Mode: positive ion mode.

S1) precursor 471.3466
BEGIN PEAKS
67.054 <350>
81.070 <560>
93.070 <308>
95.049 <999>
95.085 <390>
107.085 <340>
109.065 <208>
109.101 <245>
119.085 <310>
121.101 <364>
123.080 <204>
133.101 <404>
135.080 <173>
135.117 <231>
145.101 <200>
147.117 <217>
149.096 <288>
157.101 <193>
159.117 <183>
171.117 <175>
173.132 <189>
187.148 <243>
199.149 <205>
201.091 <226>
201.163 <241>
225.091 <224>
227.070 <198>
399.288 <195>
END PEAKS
C30H47O4+; most likely C30H46O4 as [M+H]+. No structure assigned. (p = 0.84). Retention 609 s.
Annotated peaks: 399.288 C26H39O3+ loss of C4H8O; 227.070 C14H11O3+; 225.091 C15H13O2+; 201.163 C15H21+; 201.091 C13H13O2+; 199.149 C15H19+; 187.148 C14H19+; 173.132 C13H17+; 171.117 C13H15+; 159.117 C12H15+; 157.101 C12H13+; 149.096 C10H13O+; 147.117 C11H15+; 145.101 C11H13+; 135.117 C10H15+; 135.080 C9H11O+; 133.101 C10H13+; 123.080 C8H11O+; 121.101 C9H13+; 119.085 C9H11+; 109.101 C8H13+; 109.065 C7H9O+; 107.085 C8H11+; 95.085 C7H11+; 95.049 C6H7O+; 93.070 C7H9+; 81.070 C6H9+; 67.054 C5H7+

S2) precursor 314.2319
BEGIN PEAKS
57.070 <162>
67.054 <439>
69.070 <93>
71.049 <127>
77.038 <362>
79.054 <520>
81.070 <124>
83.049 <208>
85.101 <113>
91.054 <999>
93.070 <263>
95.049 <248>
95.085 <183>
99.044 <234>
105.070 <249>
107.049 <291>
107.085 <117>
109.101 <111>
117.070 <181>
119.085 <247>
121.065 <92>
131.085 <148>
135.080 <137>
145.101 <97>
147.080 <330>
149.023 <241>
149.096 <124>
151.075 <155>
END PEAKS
Best ion formula, uncertain: C17H32NO4+. (p = 0.90). Retention 609 s.
Annotated peaks: 151.075 C9H11O2+; 149.096 C10H13O+; 147.080 C10H11O+; 145.101 C11H13+; 135.080 C9H11O+; 131.085 C10H11+; 121.065 C8H9O+; 119.085 C9H11+; 117.070 C9H9+; 109.101 C8H13+; 107.085 C8H11+; 107.049 C7H7O+; 105.070 C8H9+; 99.044 C5H7O2+; 95.085 C7H11+; 95.049 C6H7O+; 93.070 C7H9+; 91.054 C7H7+; 85.101 C6H13+; 83.049 C5H7O+; 81.070 C6H9+; 79.054 C6H7+; 77.038 C6H5+; 71.049 C4H7O+; 69.070 C5H9+; 67.054 C5H7+; 57.070 C4H9+

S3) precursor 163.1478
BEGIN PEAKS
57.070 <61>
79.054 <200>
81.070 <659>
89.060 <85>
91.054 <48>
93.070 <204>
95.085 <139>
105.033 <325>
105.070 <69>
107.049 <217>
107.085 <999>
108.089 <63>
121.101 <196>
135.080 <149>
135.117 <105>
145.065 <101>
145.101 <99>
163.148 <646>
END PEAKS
Ion formula C12H19+; adduct and structure open. (p = 1.00). Retention 608 s.
Annotated peaks: 163.148 precursor; 135.117 C10H15+ loss of C2H4; 121.101 C9H13+ loss of C3H6; 107.085 C8H11+ loss of C4H8; 105.070 C8H9+ loss of C4H10; 95.085 C7H11+ loss of C5H8; 93.070 C7H9+ loss of C5H10; 91.054 C7H7+ loss of C5H12; 81.070 C6H9+ loss of C6H10; 79.054 C6H7+ loss of C6H12; 57.070 C4H9+

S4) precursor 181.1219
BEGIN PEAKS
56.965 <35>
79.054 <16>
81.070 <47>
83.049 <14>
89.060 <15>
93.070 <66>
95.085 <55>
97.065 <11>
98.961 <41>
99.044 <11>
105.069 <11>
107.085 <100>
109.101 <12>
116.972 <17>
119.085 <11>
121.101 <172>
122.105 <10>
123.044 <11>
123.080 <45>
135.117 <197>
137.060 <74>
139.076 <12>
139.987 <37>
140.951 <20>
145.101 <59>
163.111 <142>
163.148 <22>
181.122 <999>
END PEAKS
Ion formula C11H17O2+; adduct and structure open. Likely class: Benzofurans. (p = 1.00). Retention 608 s.
Annotated peaks: 181.122 precursor; 163.111 C11H15O+ loss of H2O; 145.101 C11H13+ loss of 2 H2O; 139.076 C8H11O2+ loss of C3H6; 137.060 C8H9O2+ loss of C3H8; 135.117 C10H15+ loss of CH2O2; 123.080 C8H11O+ loss of C3H6O; 123.044 C7H7O2+ loss of C4H10; 121.101 C9H13+ loss of C2H4O2; 119.085 C9H11+ loss of C2H6O2; 109.101 C8H13+ loss of C3H4O2; 107.085 C8H11+ loss of C3H6O2; 105.069 C8H9+ loss of C3H8O2; 99.044 C5H7O2+ loss of C6H10; 97.065 C6H9O+ loss of C5H8O; 95.085 C7H11+ loss of C4H6O2; 93.070 C7H9+ loss of C4H8O2; 83.049 C5H7O+ loss of C6H10O; 81.070 C6H9+; 79.054 C6H7+

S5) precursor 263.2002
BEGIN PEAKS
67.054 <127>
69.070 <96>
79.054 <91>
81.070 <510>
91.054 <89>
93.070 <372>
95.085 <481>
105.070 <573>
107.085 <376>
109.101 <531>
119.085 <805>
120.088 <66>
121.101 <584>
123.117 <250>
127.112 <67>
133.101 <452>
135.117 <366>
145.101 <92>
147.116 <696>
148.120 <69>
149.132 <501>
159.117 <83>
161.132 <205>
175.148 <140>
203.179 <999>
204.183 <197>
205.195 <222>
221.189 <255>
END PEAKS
Ion formula C17H27O2+; adduct and structure open. Likely class: Prenol lipids. (p = 1.00). Retention 610 s.
Annotated peaks: 221.189 C15H25O+ loss of C2H2O; 205.195 C15H25+ loss of C2H2O2; 203.179 C15H23+ loss of C2H4O2; 175.148 C13H19+ loss of C4H8O2; 161.132 C12H17+; 159.117 C12H15+; 149.132 C11H17+; 147.116 C11H15+; 145.101 C11H13+; 135.117 C10H15+; 133.101 C10H13+; 127.112 C8H15O+; 123.117 C9H15+; 121.101 C9H13+; 119.085 C9H11+; 109.101 C8H13+; 107.085 C8H11+; 105.070 C8H9+; 95.085 C7H11+; 93.070 C7H9+; 91.054 C7H7+; 81.070 C6H9+; 79.054 C6H7+; 69.070 C5H9+; 67.054 C5H7+

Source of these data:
Listed for the study as a whole: Aspergillaceae sp., Meruliaceae sp.
Acquired on: Q Exactive Plus
Material: unwetted wood shavings
Extract: 50/50 methanol/water
Title: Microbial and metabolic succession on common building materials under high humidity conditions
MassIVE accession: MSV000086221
